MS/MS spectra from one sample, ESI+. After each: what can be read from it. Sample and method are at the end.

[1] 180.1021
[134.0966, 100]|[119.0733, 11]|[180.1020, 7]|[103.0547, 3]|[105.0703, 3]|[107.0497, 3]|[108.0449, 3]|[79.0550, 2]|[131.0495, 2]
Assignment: Likely formula C10H13NO2 ([M+H]+, ion C10H14NO2+). Confidence 0.96. CE 27.5.
Chance of each structure for C10H13NO2 [M+H]+: 0.45 N-Methylphenylalanine, CNC(Cc1ccccc1)C(=O)O; 0.55 something else

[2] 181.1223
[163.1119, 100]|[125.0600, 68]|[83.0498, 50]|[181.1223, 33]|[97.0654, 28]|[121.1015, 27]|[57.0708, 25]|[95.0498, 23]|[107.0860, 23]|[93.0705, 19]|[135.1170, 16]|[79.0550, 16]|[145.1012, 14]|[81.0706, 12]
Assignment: Likely formula C11H16O2 ([M+H]+, ion C11H17O2+). Confidence 0.95. CE 27.5.

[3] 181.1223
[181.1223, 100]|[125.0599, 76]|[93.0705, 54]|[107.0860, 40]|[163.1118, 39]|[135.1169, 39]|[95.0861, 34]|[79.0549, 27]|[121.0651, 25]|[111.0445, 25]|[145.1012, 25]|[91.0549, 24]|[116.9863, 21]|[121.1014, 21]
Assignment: Likely formula C11H16O2 ([M+H]+, ion C11H17O2+). Confidence 0.91. CE 27.5.

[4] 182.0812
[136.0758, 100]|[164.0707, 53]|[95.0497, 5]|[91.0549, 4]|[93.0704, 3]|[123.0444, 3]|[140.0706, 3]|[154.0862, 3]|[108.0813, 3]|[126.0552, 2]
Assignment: Fragment formulas: 164.0707 C9H10NO2+, 136.0758 C8H10NO+, 95.0497 C6H7O+. Likely formula C9H11NO3 ([M+H]+, ion C9H12NO3+). Confidence 0.96. CE 27.5.

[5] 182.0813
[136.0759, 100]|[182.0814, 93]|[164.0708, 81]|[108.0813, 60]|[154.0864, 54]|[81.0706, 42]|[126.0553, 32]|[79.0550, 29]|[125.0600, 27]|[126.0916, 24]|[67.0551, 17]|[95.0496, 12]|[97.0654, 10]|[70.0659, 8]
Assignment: Assigned ions: 164.0708 C9H10NO2+, 154.0864 C8H12NO2+, 136.0759 C8H10NO+, 108.0813 C7H10N+. Composition C9H12NO3+; not identified further. Confidence 0.99. CE 27.5.

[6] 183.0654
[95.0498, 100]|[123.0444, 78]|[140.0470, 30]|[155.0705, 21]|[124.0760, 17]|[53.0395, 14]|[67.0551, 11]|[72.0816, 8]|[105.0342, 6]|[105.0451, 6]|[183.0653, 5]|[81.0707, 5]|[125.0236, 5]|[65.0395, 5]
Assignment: Tentative: Syringaldehyde (C9H10O4, [M+H]+), O=Cc1cc(OC)c(O)c(OC)c1, or a close isomer. Belongs to Benzenoids > Phenols. CE 27.5.

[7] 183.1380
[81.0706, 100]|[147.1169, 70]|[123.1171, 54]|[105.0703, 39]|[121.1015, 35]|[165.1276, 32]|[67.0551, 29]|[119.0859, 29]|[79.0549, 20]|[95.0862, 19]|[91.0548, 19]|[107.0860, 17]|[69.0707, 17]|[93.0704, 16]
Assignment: Composition C11H19O2+; not identified further. Confidence 1.00. CE 27.5.

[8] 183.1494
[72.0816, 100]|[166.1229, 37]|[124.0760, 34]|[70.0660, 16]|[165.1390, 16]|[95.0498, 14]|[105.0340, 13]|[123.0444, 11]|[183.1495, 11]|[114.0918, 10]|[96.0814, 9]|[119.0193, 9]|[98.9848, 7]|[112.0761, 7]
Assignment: Likely formula C10H18N2O ([M+H]+, ion C10H19N2O+). Confidence 0.92. CE 27.5.
Chance of each structure for C10H18N2O [M+H]+: 0.21 C#CCCCC(=O)NCCCCN (in silico); 0.79 something else

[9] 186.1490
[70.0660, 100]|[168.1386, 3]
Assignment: Likely formula C10H19NO2 ([M+H]+, ion C10H20NO2+). Confidence 0.96. CE 27.5.

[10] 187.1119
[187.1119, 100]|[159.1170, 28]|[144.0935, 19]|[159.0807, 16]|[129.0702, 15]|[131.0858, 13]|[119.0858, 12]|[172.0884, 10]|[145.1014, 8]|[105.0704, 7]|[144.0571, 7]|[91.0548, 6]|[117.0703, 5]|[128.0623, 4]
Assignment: Composition C13H15O+; not identified further. Confidence 0.99. CE 27.5.

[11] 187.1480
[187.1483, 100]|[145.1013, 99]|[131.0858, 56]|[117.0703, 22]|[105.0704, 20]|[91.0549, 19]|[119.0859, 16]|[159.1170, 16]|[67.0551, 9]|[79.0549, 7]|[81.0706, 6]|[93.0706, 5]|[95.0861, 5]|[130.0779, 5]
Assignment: Composition C14H19+; not identified further. Confidence 0.99. CE 27.5.

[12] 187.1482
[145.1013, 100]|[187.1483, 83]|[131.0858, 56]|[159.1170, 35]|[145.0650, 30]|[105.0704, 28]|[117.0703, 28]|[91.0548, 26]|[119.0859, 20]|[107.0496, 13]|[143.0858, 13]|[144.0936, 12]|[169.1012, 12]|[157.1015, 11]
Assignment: Assigned ions: 145.1013 C11H13+, 131.0858 C10H11+. Composition C14H19+; not identified further. Confidence 1.00. CE 27.5.

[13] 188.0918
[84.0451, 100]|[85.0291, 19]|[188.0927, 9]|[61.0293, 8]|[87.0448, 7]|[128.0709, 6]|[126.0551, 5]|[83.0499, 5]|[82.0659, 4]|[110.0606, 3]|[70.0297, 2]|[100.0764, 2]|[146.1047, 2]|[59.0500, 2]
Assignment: Composition C8H14NO4+; not identified further. Likely class: Organooxygen compounds. Confidence 1.00. CE 27.5.

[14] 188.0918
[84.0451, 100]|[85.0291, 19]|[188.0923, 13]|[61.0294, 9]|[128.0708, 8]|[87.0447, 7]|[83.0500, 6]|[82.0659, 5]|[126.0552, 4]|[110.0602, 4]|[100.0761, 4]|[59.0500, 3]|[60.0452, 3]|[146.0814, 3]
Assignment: Composition C8H14NO4+; not identified further. Likely class: Organooxygen compounds. Confidence 1.00. CE 27.5.

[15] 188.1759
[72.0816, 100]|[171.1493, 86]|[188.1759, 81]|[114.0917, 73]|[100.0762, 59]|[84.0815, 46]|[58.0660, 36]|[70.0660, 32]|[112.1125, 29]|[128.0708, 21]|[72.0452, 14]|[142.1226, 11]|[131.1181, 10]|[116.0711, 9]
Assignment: N1-Acetylspermidine, C9H21N3O, [M+H]+, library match (level 2). SMILES CC(=O)NCCCNCCCCN Ambiguous: N8-Acetylspermidine (CC(O)=NCCCCNCCCN) fits too. Class: Organic acids and derivatives / Carboximidic acids and derivatives. CE 27.5.

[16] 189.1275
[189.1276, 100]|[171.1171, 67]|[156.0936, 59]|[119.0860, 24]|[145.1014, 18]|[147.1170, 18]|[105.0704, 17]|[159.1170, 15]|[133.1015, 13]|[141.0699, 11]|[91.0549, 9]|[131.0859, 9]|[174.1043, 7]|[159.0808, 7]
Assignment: Composition C13H17O+; not identified further. Confidence 1.00. CE 27.5.

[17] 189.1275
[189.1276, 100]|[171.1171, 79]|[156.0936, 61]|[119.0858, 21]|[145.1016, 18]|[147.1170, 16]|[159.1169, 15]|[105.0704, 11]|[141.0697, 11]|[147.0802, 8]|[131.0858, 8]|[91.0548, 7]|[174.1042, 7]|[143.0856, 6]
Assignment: Composition C13H17O+; not identified further. Confidence 1.00. CE 27.5.

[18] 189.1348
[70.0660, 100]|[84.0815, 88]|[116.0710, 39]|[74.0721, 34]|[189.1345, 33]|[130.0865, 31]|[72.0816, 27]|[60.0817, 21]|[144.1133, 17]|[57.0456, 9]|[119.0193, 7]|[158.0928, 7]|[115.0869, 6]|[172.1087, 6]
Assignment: Fragment formulas: 84.0815 C5H10N+, 70.0660 C4H8N+. Composition C7H17N4O2+; not identified further. Likely class: Carboxylic acids and derivatives. Confidence 1.00. CE 27.5.

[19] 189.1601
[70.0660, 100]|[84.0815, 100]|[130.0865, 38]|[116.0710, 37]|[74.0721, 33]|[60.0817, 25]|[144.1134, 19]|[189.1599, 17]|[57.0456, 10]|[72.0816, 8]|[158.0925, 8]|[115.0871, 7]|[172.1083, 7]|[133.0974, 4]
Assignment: Peaks explained: 130.0865 C6H12NO2+, 84.0815 C5H10N+, 70.0660 C4H8N+. Composition C9H21N2O2+; not identified further. Likely class: Carboxylic acids and derivatives. Confidence 1.00. CE 27.5.

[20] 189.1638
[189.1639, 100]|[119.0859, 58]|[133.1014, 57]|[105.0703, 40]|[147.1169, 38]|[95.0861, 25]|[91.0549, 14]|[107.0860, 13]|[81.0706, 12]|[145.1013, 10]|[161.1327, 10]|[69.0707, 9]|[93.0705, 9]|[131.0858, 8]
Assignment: Composition C14H21+; not identified further. Confidence 1.00. CE 27.5.

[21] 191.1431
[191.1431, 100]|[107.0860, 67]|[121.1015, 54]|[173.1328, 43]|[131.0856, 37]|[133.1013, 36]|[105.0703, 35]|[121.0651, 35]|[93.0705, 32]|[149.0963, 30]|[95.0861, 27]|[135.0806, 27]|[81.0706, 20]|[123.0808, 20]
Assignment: Level 3: related to the [M+H-2H2O]+ ion of Dihydrojasmonic Acid, CCCCCC1C(=O)CCC1CC(=O)O, with +CH2 (+14.0157 Da). (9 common, 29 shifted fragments) Ion formula C13H19O+. Likely change: one more CH2 (methylated form or homolog). The scaffold is a hypothesis. CE 27.5.

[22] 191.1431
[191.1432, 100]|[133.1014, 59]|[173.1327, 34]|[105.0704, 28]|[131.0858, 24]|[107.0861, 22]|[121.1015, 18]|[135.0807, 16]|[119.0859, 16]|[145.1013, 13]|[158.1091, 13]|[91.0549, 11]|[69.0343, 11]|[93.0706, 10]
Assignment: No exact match. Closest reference: Dihydrojasmonic Acid, CCCCCC1C(=O)CCC1CC(=O)O ([M+H-2H2O]+ 177.1274), shifted by +14.0157 (+CH2). (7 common, 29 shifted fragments) Ion formula C13H19O+. Likely change: one more CH2 (methylated form or homolog). The scaffold is a hypothesis. CE 27.5.

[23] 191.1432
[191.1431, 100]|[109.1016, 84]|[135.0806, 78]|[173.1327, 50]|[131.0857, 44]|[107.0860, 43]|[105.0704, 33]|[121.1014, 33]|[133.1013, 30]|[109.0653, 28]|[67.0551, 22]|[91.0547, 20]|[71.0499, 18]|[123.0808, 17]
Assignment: Composition C13H19O+; not identified further. Confidence 1.00. CE 27.5.
Chance of each structure for C13H18O [M+H]+: 0.23 4-(2,6,6-trimethylcyclohex-2-en-1-ylidene)but-3-en-2-one, CC(=O)C=C=C1C(C)=CCCC1(C)C; 0.08 4-(6,6-dimethyl-2-bicyclo[3.1.1]hept-2-enyl)but-3-en-2-one, CC(=O)C=CC1=CCC2CC1C2(C)C; 0.69 something else

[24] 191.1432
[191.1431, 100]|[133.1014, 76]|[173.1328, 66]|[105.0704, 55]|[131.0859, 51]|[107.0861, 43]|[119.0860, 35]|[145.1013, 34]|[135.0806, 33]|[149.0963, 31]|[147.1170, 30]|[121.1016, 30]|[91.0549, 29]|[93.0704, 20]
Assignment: Composition C13H19O+; not identified further. Confidence 1.00. CE 27.5.
Chance of each structure for C13H18O [M+H]+: 0.25 4-(2,6,6-trimethylcyclohex-2-en-1-ylidene)but-3-en-2-one, CC(=O)C=C=C1C(C)=CCCC1(C)C; 0.07 4-(6,6-dimethyl-2-bicyclo[3.1.1]hept-2-enyl)but-3-en-2-one, CC(=O)C=CC1=CCC2CC1C2(C)C; 0.04 6,10-dimethylundeca-3,5,7,9-tetraen-2-one, CC(=O)C=CC=C(C)C=CC=C(C)C; 0.04 CC(=O)C=CC1=C(C)CC2C1C2(C)C; 0.60 something else

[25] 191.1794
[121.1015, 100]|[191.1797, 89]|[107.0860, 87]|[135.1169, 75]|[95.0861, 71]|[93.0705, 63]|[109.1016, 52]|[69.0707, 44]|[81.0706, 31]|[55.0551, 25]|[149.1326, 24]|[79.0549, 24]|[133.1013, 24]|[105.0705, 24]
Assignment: Composition C14H23+; not identified further. Confidence 1.00. CE 27.5.

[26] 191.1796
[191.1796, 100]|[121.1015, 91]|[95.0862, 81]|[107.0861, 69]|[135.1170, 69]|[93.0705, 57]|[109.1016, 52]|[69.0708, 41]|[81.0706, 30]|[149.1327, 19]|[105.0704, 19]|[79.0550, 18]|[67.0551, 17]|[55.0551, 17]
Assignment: Composition C14H23+; not identified further. Confidence 1.00. CE 27.5.

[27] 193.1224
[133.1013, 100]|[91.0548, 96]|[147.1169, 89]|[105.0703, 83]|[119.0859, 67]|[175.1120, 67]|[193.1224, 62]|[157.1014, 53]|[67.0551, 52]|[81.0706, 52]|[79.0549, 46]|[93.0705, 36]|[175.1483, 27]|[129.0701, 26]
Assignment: Composition C12H17O2+; not identified further. Confidence 1.00. CE 27.5.

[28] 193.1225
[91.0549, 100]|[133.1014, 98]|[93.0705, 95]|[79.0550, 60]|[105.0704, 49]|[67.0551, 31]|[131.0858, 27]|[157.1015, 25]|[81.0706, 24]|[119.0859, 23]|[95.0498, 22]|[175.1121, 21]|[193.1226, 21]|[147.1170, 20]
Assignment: Composition C12H17O2+; not identified further. Confidence 1.00. CE 27.5.

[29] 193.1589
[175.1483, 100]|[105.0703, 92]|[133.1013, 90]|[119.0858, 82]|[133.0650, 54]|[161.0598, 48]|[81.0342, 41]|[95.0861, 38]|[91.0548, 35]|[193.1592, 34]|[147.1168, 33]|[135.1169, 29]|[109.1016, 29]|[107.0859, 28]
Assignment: Composition C13H21O+; not identified further. Confidence 1.00. CE 27.5.

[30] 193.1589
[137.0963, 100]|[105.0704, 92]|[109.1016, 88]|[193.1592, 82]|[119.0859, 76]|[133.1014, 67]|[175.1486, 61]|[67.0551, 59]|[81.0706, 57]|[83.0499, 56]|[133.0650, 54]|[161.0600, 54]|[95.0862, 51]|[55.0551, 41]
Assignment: Composition C13H21O+; not identified further. Confidence 1.00. CE 27.5.

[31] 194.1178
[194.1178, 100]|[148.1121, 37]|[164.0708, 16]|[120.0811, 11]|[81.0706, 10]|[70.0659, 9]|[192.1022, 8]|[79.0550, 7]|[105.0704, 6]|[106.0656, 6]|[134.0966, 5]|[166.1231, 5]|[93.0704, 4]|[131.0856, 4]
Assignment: Assigned ions: 164.0708 C9H10NO2+, 148.1121 C10H14N+. Likely formula C11H15NO2 ([M+H]+, ion C11H16NO2+). Confidence 0.88. CE 27.5.
Chance of each structure for C11H15NO2 [M+H]+: 0.24 1-cyclohexa-1,3-dien-1-ylpyrrolidine-2-carboxylic acid, O=C(O)C1CCCN1C1=CC=CCC1; 0.76 something else

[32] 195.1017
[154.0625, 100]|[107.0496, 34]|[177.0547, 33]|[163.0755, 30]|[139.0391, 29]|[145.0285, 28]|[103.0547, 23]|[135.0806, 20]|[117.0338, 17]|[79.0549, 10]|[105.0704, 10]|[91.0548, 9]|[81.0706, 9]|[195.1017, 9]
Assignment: Fragments: 163.0755 C10H11O2+, 107.0496 C7H7O+. Likely formula C11H14O3 ([M+H]+, ion C11H15O3+). Confidence 0.96. CE 27.5.
Chance of each structure for C11H14O3 [M+H]+: 0.49 Methoxyeugenol, C=CCc1cc(OC)c(O)c(OC)c1; 0.51 something else

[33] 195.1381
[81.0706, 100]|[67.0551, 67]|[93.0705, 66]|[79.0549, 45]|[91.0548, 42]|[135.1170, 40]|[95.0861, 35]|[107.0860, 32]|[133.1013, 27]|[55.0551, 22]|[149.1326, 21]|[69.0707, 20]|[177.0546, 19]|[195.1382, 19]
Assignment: Fragment formulas: 81.0706 C6H9+, 67.0551 C5H7+. Composition C12H19O2+; not identified further. Confidence 1.00. CE 27.5.

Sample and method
Species named by the depositors: Pterocarpus macrocarpus
MS platform: Q Exactive
Study: Reference metabolome of Pterocarpus macrocarpus, several tissues, redundant spectra removed
